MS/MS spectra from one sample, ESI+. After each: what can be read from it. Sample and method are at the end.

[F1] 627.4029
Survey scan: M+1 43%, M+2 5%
119.0905	2
121.1125	2
145.0257	1	C7H6NaO2+
181.1753	1
444.8747	1
488.9341	1
530.3932	1	C33H54O5+•
549.3587	1
549.3964	1	C36H53O4+ (loss of C3H3NaO)
567.3596	1
567.3873	7	C39H51O3+ (loss of H5NaO2)
568.3885	2
615.4982	2
627.3998	100	C39H56NaO5+ precursor
Result: C39H56NaO5+; most likely C39H56O5 as [M+Na]+. No structure assigned. This ion alone may not settle the call. (p = 0.92). RT = 179 s Energy setting: 20.

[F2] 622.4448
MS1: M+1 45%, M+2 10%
107.0851	18	C8H11+
109.1020	46	C8H13+
119.0872	21
121.1026	18
187.1483	23	C14H19+
189.1646	100	C14H21+
201.1647	38	C15H21+
203.1793	55	C15H23+
215.1791	20	C16H23+
217.1960	28	C16H25+
405.3484	56
406.3529	18
527.3876	81	C37H51O2+ (loss of C2H9NO3)
528.3906	32
Result: C39H60NO5+; most likely C39H56O5 as [M+NH4]+. No structure assigned. (p = 0.98). RT = 178 s Energy setting: 20.

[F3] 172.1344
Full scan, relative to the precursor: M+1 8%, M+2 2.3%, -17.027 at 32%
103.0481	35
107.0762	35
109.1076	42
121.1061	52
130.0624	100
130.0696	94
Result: Not annotated. RT = 20 s Energy setting: 20.

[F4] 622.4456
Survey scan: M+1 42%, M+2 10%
107.0872	19
109.1025	49
119.0868	21	C9H11+
147.1182	19
187.1486	19	C14H19+
189.1647	100	C14H21+
201.1642	43	C15H21+
203.1802	59	C15H23+
215.1802	18	C16H23+
217.1960	31	C16H25+
405.3504	58	C30H45+
406.3554	19
527.3870	89	C37H51O2+ (loss of C2H9NO3)
528.3949	27	C37H52O2+•
Result: C39H60NO5+; most likely C39H56O5 as [M+NH4]+. No structure assigned. (p = 0.98). RT = 180 s Energy setting: 20.

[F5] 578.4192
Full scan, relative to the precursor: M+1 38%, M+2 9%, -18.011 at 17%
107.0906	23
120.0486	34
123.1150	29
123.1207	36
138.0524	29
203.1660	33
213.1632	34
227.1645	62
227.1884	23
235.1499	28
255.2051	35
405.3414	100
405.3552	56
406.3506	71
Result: Unassigned. RT = 97 s Energy setting: 20.

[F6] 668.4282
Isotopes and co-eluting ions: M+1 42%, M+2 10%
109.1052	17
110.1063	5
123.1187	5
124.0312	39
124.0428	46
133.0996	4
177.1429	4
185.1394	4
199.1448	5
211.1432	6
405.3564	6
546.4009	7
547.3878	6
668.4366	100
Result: Unassigned. RT = 176 s Energy setting: 20.

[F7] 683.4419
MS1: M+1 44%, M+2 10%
107.0845	12	C8H11+
124.0367	31
124.0449	44
138.0608	15
203.1833	27	C12H27S+
203.8535	12
297.2459	21
528.3757	15
529.3918	17
546.3823	100	C28H51F3N5S+ (loss of C6H7N3O)
546.4118	35
547.3694	14
547.4183	63
683.4456	20	C34H58F3N8OS+ precursor
Result: Level 4: C34H57F3N8OS | [M+H]+. RT = 128 s Energy setting: 20.

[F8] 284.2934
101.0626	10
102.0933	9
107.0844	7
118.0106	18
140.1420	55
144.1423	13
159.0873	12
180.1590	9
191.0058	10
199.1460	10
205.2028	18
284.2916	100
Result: Unassigned. RT = 177 s Energy setting: 20.

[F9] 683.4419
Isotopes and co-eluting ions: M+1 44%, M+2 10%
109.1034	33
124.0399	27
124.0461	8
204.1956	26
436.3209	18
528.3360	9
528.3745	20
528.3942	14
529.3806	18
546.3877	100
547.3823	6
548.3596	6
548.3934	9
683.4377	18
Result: Not annotated. RT = 128 s Energy setting: 20.

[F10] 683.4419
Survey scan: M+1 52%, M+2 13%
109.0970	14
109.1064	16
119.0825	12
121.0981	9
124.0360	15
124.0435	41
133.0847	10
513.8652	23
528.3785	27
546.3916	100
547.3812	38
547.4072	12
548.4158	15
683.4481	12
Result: Unknown. RT = 127 s Energy setting: 20.

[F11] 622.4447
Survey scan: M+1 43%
107.0850	20	C8H11+
109.1032	49
119.0858	19	C9H11+
133.1034	18
161.1322	21	C12H17+
175.1476	22	C13H19+
189.1644	99	C14H21+
201.1646	37	C15H21+
203.1791	65	C15H23+
215.1792	21	C16H23+
217.1957	22	C16H25+
405.3505	66	C30H45+
527.3900	100	C37H51O2+ (loss of C2H9NO3)
528.3894	42
Result: C39H60NO5+; most likely C39H56O5 as [M+NH4]+. No structure assigned. (p = 0.98). RT = 181 s Energy setting: 20.

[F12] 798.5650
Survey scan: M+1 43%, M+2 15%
184.0730	100	C5H15NO4P+
185.0739	4
Result: C44H81NO9P+; most likely C44H80NO9P as [M+H]+. No structure assigned. Class: Glycerophospholipids. (p = 0.92). RT = 202 s Energy setting: 20.

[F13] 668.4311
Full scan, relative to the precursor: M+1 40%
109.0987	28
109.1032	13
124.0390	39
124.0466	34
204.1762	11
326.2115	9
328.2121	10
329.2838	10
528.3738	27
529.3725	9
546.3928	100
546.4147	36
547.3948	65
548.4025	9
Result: No annotation. RT = 166 s Energy setting: 20.

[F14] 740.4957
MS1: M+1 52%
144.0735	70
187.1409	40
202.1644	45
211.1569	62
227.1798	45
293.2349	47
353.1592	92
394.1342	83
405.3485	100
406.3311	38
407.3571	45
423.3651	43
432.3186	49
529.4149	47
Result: Unknown. RT = 167 s Energy setting: 20.

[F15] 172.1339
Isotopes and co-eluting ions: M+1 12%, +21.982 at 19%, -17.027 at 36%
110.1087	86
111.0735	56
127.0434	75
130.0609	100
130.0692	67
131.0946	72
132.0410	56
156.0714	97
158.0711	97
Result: Unknown. RT = 18 s Energy setting: 20.

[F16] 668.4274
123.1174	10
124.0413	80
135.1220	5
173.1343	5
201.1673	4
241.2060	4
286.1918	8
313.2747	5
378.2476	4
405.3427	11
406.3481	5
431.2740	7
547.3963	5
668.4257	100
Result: Unknown. RT = 177 s Energy setting: 20.

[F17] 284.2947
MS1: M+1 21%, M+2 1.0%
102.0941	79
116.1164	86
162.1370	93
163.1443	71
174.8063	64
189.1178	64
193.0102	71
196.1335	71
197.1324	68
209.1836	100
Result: No confident match or formula. RT = 174 s Energy setting: 20.

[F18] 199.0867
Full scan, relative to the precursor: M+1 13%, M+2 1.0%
109.1038	2
127.0535	14	C10H7+ (loss of C2H4N2O)
128.0400	3
128.0493	20	C9H6N+ (loss of C3H5NO)
153.0549	2
154.0654	69	C11H8N+ (loss of CH3NO)
154.9491	6
155.0655	11
179.0612	3
180.0591	2
181.0763	100	C12H9N2+ (loss of H2O)
182.0748	15
182.0869	6
Result: C12H11N2O+; most likely C12H10N2O as [M+H]+. No structure assigned. (p = 0.98). RT = 16 s Energy setting: 20.
Chance of each structure for C12H10N2O [M+H]+: OCc1nccc2c1[nH]c1ccccc12: 0.19; 9H-pyrido[3,4-b]indol-3-ylmethanol, OCc1cc2c(cn1)[nH]c1ccccc12: 0.12; not listed: 0.69

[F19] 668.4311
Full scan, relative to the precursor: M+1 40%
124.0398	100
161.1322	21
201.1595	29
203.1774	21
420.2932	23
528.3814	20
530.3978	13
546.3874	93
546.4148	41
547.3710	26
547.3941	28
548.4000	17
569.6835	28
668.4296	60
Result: No annotation. RT = 165 s Energy setting: 20.

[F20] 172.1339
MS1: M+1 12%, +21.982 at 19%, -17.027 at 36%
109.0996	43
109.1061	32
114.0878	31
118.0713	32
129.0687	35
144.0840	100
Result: Unknown. RT = 19 s Energy setting: 20.

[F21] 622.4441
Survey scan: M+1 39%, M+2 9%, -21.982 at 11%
109.1024	48	C8H13+
121.1030	21
175.1498	17
187.1492	19	C14H19+
189.1644	100	C14H21+
190.1655	18
201.1638	39	C15H21+
203.1788	62	C15H23+
203.1885	17
217.1973	29
405.3500	53	C30H45+
406.3594	18	C30H46+•
527.3855	91	C37H51O2+ (loss of C2H9NO3)
528.3934	31	C37H52O2+•
Result: C39H60NO5+; most likely C39H56O5 as [M+NH4]+. No structure assigned. (p = 0.98). RT = 177 s Energy setting: 20.

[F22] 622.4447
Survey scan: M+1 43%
109.1033	33
119.0886	23
161.1323	21	C12H17+
175.1492	21	C13H19+
189.1639	100	C14H21+
201.1675	53
203.1815	80
215.1796	19	C16H23+
217.1950	25	C16H25+
405.3473	56
405.3664	20
527.3750	46	C33H51O5+ (loss of C6H9N)
527.3937	56	C33H53NO4+•
528.3898	44
Result: The ion is C39H60NO5+. (p = 0.98). RT = 182 s Energy setting: 20.

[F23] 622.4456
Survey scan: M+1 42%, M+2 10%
109.1020	44	C8H13+
119.0877	18
133.1030	19
147.1164	24	C11H15+
187.1506	21
189.1644	100	C14H21+
201.1645	42	C15H21+
203.1807	64	C15H23+
215.1810	20	C16H23+
217.1969	22
405.3515	54	C30H45+
406.3554	16
527.3880	92	C37H51O2+ (loss of C2H9NO3)
528.3896	38
Result: C39H60NO5+; most likely C39H56O5 as [M+NH4]+. No structure assigned. (p = 0.98). RT = 180 s Energy setting: 20.

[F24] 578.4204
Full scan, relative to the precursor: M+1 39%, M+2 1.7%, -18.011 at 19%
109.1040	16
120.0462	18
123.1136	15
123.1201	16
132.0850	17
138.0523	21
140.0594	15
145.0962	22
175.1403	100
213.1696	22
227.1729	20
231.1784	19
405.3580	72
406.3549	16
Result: No confident match or formula. RT = 99 s Energy setting: 20.

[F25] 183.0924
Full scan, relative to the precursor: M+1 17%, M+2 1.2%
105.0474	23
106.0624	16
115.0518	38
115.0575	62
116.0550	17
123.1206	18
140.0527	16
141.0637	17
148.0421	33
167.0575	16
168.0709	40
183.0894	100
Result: No confident match or formula. RT = 19 s Energy setting: 20.

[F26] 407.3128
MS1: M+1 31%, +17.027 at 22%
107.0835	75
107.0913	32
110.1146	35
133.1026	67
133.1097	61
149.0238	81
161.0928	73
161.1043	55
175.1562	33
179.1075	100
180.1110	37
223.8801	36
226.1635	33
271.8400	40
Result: Not annotated. RT = 182 s Energy setting: 20.

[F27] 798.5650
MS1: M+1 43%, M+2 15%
184.0733	100	C5H15NO4P+
185.0718	4
185.0812	4
798.5739	25	C44H81NO9P+ precursor
Result: C44H81NO9P+; most likely C44H80NO9P as [M+H]+. No structure assigned. Class: Glycerophospholipids. (p = 0.92). RT = 202 s Energy setting: 20.

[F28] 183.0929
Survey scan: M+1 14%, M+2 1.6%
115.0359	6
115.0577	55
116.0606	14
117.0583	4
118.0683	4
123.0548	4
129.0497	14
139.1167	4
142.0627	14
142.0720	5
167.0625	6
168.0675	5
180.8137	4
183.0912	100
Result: No confident match or formula. RT = 18 s Energy setting: 20.

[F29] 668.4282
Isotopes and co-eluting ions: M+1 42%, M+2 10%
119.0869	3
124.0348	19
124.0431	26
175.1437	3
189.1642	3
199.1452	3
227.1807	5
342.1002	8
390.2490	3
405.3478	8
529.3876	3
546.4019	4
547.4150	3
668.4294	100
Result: No annotation. RT = 177 s Energy setting: 20.

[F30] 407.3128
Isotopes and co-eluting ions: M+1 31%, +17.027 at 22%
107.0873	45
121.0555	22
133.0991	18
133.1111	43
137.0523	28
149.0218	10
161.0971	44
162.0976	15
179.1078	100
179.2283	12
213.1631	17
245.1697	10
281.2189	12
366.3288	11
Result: Not annotated. RT = 182 s Energy setting: 20.

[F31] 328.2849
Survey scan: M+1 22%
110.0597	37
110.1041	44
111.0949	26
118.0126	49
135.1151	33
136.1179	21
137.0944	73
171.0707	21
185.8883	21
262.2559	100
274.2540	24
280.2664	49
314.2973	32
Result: Unassigned. RT = 103 s Energy setting: 20.

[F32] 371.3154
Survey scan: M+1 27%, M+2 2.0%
101.0583	39
101.0679	7
107.0911	14
111.0437	81	C6H7O2+
111.0833	8
112.0419	6
118.9368	7
129.0550	100	C6H9O3+
129.0626	52
129.0896	9
259.1232	11
294.1231	7
Result: The ion is C22H43O4+. (p = 0.95). RT = 198 s Energy setting: 20.

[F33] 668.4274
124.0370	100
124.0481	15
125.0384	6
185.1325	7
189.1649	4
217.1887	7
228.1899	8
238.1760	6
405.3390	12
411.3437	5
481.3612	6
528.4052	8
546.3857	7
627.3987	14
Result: Unknown. RT = 178 s Energy setting: 20.

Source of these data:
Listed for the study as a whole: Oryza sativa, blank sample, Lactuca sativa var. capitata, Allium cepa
MS platform: Waters Xevo G2 Q-Tof
Run details: tissue: seed; organism: Cucurbita maxima
Data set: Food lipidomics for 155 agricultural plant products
